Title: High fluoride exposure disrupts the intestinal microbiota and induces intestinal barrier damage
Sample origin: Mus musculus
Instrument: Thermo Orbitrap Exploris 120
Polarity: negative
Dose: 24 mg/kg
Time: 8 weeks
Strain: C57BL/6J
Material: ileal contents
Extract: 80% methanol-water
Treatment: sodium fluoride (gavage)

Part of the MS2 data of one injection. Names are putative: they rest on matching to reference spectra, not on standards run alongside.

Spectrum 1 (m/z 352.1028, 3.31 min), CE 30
mz[146.0609]=20 (C9H8NO-) / mz[172.0405]=9 (C10H6NO2-) / mz[190.0506]=100 (C10H8NO3-) / mz[232.0612]=17 (C12H10NO4-)
Result: C16H18NO8-; most likely C16H19NO8 as [M-H]-. No structure assigned. Confidence 0.91.

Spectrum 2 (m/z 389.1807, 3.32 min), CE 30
mz[59.0137]=12 (C2H3O2-) / mz[71.0137]=7 (C3H3O2-) / mz[85.0293]=2 (C4H5O2-) / mz[89.0243]=20 (C3H5O3-) / mz[101.0243]=13 (C4H5O3-) / mz[113.0242]=6 (C5H5O3-) / mz[119.0348]=14 (C4H7O4-) / mz[147.1180]=3 / mz[190.0507]=2 / mz[191.0542]=1 / mz[191.1071]=2 / mz[209.1179]=35 (C12H17O3-) / mz[227.1286]=1 (C12H19O4-) / mz[389.1806]=100 (C18H29O9- (precursor))
Result: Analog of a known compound (CC(C)=CCc1cc(OC2OC(CO)C(O)C(O)C2O)cc(CC=C(C)C)c1C(O)C(=O)O); mass difference -76.0313, -C6H4. That gives C18H30O9 ([M-H]-). The formula is firmer than the structure.

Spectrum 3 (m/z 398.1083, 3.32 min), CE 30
mz[80.9650]=9 / mz[114.0559]=7 (C5H8NO2-) / mz[146.0617]=7 (C9H8NO-) / mz[190.0506]=100 (C10H8NO3-) / mz[232.0606]=23 (C12H10NO4-) / mz[262.0721]=7 (C13H12NO5-) / mz[292.0812]=10 (C14H14NO6-)
Result: Best ion formula, uncertain: C17H20NO10-. Confidence 0.71.

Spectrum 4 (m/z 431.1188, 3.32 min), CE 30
mz[57.0345]=55 (C3H5O-) / mz[59.0137]=7 (C2H3O2-) / mz[85.0294]=5 / mz[99.0450]=44 (C5H7O2-) / mz[101.0242]=16 (C4H5O3-) / mz[125.0242]=100 (C6H5O3-) / mz[161.0454]=7 (C6H9O5-)
Result: [M-H]-, C18H24O12, c1cc(=O)c(OC2OC(COC(=O)CC(C)(O)CC(=O)O)C(O)C(O)C2O)c(C)o1, Licoagroside B [level 2] Isomers are not excluded.

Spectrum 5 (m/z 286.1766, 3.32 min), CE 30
mz[79.9574]=4 / mz[80.9650]=5 / mz[116.0715]=88 (C5H10NO2-) / mz[143.1186]=5 (C7H15N2O-) / mz[169.0982]=29 (C8H13N2O2-) / mz[185.1662]=13 (C10H21N2O-) / mz[223.1087]=4 (C11H15N2O3-) / mz[242.1874]=41 (C12H24N3O2-) / mz[242.2174]=5 / mz[286.1765]=100 (C13H24N3O4- (precursor))
Result: Ion formula C13H24N3O4-; adduct and structure open. Class: Polypeptides. Confidence 1.00.

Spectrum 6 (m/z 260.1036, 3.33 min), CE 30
mz[73.0406]=27 (C2H5N2O-) / mz[74.0245]=19 (C2H4NO2-) / mz[80.9653]=6 / mz[87.0562]=25 (C3H7N2O-) / mz[111.0565]=8 (C5H7N2O-) / mz[113.0356]=5 (C4H5N2O2-) / mz[116.0503]=7 (C8H6N-) / mz[126.0434]=7 / mz[128.0354]=6 (C5H6NO3-) / mz[131.0460]=100 (C4H7N2O3-) / mz[179.0345]=6 / mz[180.0388]=13 / mz[181.0502]=23 / mz[203.0824]=31 (C11H11N2O2-) / mz[216.1135]=28 (C12H14N3O-) / mz[225.1135]=15 / mz[243.1235]=9 / mz[260.1039]=89 (C13H14N3O3- (precursor))
Result: Ion formula C13H14N3O3-; adduct and structure open. Class: Carboxylic acids and derivatives. Confidence 1.00.

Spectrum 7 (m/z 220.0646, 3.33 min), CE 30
mz[71.0137]=4 (C3H3O2-) / mz[79.9571]=2 / mz[80.9650]=3 (HO3S-) / mz[128.0715]=30 (C6H10NO2-) / mz[129.0554]=2 (C6H9O3-) / mz[132.0485]=2 (C5H10NOS-) / mz[148.0435]=7 (C5H10NO2S-) / mz[172.0611]=29 (C7H10NO4-) / mz[176.0747]=13 (C7H14NO2S-) / mz[220.0643]=100 (C8H14NO4S- (precursor))
Result: C8H14NO4S-; most likely C8H15NO4S as [M-H]-. No structure assigned. Class: Carboxylic acids and derivatives. Confidence 0.99.
Chance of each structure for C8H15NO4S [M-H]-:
N-lactoyl-Methionine, CSCCC(NC(=O)C(C)O)C(=O)O, p=13%
2-(1-carboxyethylamino)-4-methylsulfanylbutanoic acid, CSCCC(NC(C)C(=O)O)C(=O)O, p=10%
not listed, p=77%

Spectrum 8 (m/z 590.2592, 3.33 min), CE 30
mz[211.1081]=11 (C10H15N2O3-) / mz[243.1718]=4 (C12H23N2O3-) / mz[422.2386]=15 (C19H36NO9-) / mz[466.2293]=87 (C21H32N5O7-) / mz[467.2291]=5 / mz[510.2555]=100 (C23H36N5O8-) / mz[511.2530]=9 / mz[554.2807]=60 (C25H40N5O9-)
Result: C25H41ClN5O9-; most likely C25H41N5O9 as [M+Cl]-. No structure assigned. Class: Polypeptides. This ion alone may not settle the call. Confidence 0.90.

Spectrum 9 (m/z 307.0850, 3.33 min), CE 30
mz[96.9598]=33 (HO4S-) / mz[227.1283]=13 (C12H19O4-) / mz[307.0844]=100 (C12H19O7S- (precursor))
Result: C12H19O7S-; most likely C12H20O7S as [M-H]-. No structure assigned. Confidence 1.00.

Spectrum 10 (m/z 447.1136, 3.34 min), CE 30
mz[59.0137]=11 (C2H3O2-) / mz[71.0137]=7 (C3H3O2-) / mz[72.9931]=4 (C2HO3-) / mz[75.0087]=10 (C2H3O3-) / mz[80.9652]=5 / mz[85.0291]=9 (C4H5O2-) / mz[99.0088]=7 (C4H3O3-) / mz[113.0242]=23 (C5H5O3-) / mz[153.0561]=5 (C8H9O3-) / mz[183.0290]=14 (C8H7O5-) / mz[197.0451]=100 (C9H9O5-) / mz[231.0502]=5 (C9H11O7-) / mz[249.0610]=84 (C9H13O8-) / mz[257.0668]=9 (C11H13O7-) / mz[267.0709]=27 (C9H15O9-) / mz[271.0819]=11 (C12H15O7-) / mz[365.1250]=12 / mz[387.0909]=9 / mz[429.1040]=12 (C18H21O12-) / mz[447.1084]=36 (C18H23O13- (precursor))
Result: Ion formula C18H23O13-; adduct and structure open. Confidence 1.00.

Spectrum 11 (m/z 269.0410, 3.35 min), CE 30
mz[61.9882]=100 / mz[162.0561]=5 (C9H8NO2-) / mz[206.0455]=17
Result: Ion formula C10H9N2O7-; adduct and structure open. Confidence 0.98.

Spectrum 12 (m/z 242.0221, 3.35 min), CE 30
mz[124.0072]=19 / mz[162.0557]=34 (C9H8NO2-) / mz[206.0454]=100 (C10H8NO4-)
Result: Ion formula C10H9ClNO4-; adduct and structure open. Confidence 0.99.

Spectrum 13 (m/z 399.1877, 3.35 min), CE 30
mz[80.9652]=10 / mz[96.0087]=17 (C4H2NO2-) / mz[113.0355]=19 (C4H5N2O2-) / mz[114.0558]=90 (C5H8NO2-) / mz[131.0460]=35 (C4H7N2O3-) / mz[170.0575]=4 (C6H8N3O3-) / mz[171.0410]=6 (C6H7N2O4-) / mz[191.0543]=6 / mz[193.0538]=4 / mz[227.1393]=12 (C11H19N2O3-) / mz[240.1711]=6 (C12H22N3O2-) / mz[273.1235]=6 (C15H17N2O3-) / mz[284.1602]=21 (C13H22N3O4-) / mz[319.1276]=8 / mz[320.1617]=30 (C16H22N3O4-) / mz[364.1499]=100 (C17H22N3O6-) / mz[381.1779]=41 (C17H25N4O6-) / mz[382.1610]=5 (C17H24N3O7-)
Result: C17H27N4O7-; most likely C17H28N4O7 as [M-H]-. No structure assigned. Class: Polypeptides. Confidence 1.00.
Chance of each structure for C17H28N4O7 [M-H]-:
CCC(C)C(NC(=O)CNC(=O)C(N)CC(=O)O)C(=O)N1CCCC1C(=O)O (in silico), p=9%
CC(C)CC(NC(=O)CNC(=O)C(N)CC(=O)O)C(=O)N1CCCC1C(=O)O (in silico), p=7%
not listed, p=84%

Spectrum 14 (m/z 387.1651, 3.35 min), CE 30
mz[59.0137]=34 (C2H3O2-) / mz[71.0137]=6 (C3H3O2-) / mz[80.9651]=2 / mz[89.0242]=14 (C3H5O3-) / mz[101.0242]=10 (C4H5O3-) / mz[113.0242]=5 (C5H5O3-) / mz[119.0347]=10 (C4H7O4-) / mz[163.1124]=37 (C11H15O-) / mz[166.0630]=2 / mz[190.0509]=2 / mz[207.1023]=2 (C12H15O3-) / mz[225.0763]=36 / mz[343.2003]=2 / mz[387.1650]=100 (C18H27O9- (precursor))
Result: C18H28O9, [M-H]-: 12:4+3O fatty acyl hexoside or an isomer (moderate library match). O=C(O)CC1CCC(=O)C1CC=CCCOC1OC(CO)C(O)C(O)C1O. Belongs to Lipids and lipid-like molecules / Fatty Acyls.

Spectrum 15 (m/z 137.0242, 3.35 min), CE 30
mz[93.0344]=100 (C6H5O-) / mz[137.0241]=62 (C7H5O3- (precursor))
Result: Ion formula C7H5O3-; adduct and structure open. Possibly formed in the source. Confidence 1.00.

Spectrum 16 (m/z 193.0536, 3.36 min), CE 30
mz[44.9981]=6 (CHO2-) / mz[80.9651]=100 (HO3S-) / mz[193.0529]=9 (C7H13O4S- (precursor))
Result: C7H13O4S-; most likely C7H14O4S as [M-H]-. No structure assigned. Confidence 0.99.
Chance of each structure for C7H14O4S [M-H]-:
3-oxoheptane-1-sulfonic acid, CCCCC(=O)CCS(=O)(=O)O, p=39%
CC(C)CC(=O)CCS(=O)(=O)O (in silico), p=4%
1-oxoheptane-1-sulfonic acid, CCCCCCC(=O)S(=O)(=O)O, p=3%
not listed, p=54%

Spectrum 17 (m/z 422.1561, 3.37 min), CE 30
mz[127.0511]=11 (C5H7N2O2-) / mz[128.0351]=100 (C5H6NO3-) / mz[164.0714]=20 (C9H10NO2-) / mz[257.0928]=5 (C14H13N2O3-) / mz[275.1031]=44 (C14H15N2O4-) / mz[293.1136]=13 (C14H17N2O5-) / mz[378.1582]=10 / mz[386.1352]=5 (C19H20N3O6-) / mz[422.1542]=6 (C19H24N3O8- (precursor))
Result: C19H24N3O8-; most likely C19H25N3O8 as [M-H]-. No structure assigned. Class: Carboxylic acids and derivatives. Confidence 0.99.
Chance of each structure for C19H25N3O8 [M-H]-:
Glu-Glu-Phe, NC(CCC(=O)O)C(=O)NC(CCC(=O)O)C(=O)NC(Cc1ccccc1)C(=O)O, p=23%
NC(CCC(=O)NC(CCC(=O)O)C(=O)NC(Cc1ccccc1)C(=O)O)C(=O)O (in silico), p=6%
not listed, p=71%

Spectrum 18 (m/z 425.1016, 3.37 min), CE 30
mz[79.9573]=6 / mz[80.9651]=76 (HO3S-) / mz[189.0428]=7 / mz[203.0585]=15 (C11H9NO3-•) / mz[285.0306]=8 / mz[311.1032]=10 (C17H15N2O4-) / mz[313.1184]=17 (C17H17N2O4-) / mz[325.1186]=45 (C18H17N2O4-) / mz[329.1136]=32 (C17H17N2O5-) / mz[343.1290]=100 (C18H19N2O5-) / mz[361.1394]=5 (C18H21N2O6-) / mz[393.0753]=35 (C17H17N2O7S-) / mz[425.1012]=29 (C18H21N2O8S- (precursor))
Result: C18H21N2O8S-; most likely C18H22N2O8S as [M-H]-. No structure assigned. Confidence 0.95.
